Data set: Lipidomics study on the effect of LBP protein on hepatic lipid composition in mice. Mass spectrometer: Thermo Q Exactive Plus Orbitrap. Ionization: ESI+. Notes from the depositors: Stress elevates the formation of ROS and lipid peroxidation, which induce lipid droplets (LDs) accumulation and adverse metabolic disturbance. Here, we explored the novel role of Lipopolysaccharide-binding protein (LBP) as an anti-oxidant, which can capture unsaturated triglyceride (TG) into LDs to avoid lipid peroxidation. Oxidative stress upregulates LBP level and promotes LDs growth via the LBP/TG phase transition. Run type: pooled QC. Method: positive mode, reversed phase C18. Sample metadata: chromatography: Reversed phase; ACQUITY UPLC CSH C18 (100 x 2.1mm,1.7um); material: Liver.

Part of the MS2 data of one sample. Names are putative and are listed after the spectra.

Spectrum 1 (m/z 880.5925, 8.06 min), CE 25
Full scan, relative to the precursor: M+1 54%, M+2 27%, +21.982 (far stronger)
575.5052 100
184.0740 64 C5H15NO4P+
286.9912 23
95.0864 5 C7H11+
287.9943 4
86.0973 4 C5H12N+
579.5357 4
81.0708 4
313.2751 3
109.1019 3
239.2377 3
Spectrum 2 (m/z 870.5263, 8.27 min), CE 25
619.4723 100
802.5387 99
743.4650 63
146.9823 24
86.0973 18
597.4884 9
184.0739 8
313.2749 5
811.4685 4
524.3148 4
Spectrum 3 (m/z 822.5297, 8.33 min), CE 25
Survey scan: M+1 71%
637.5217 100
184.0741 24
95.0863 6 C7H11+
327.2890 6
91.0551 5 C7H7+
81.0708 5 C6H9+
131.0863 4
109.1019 4
79.0552 4
119.0864 4
93.0706 3
105.0706 3
86.0971 3

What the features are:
1 (880.5925): Fragments are those of a phosphatidylcholine. Mass fits PC 44:11, C52H82NO8P, as [M+H]+.
2 (870.5263): Unknown.
3 (822.5297): Lipid: PS 39:6 (C45H76NO10P, [M+H]+).
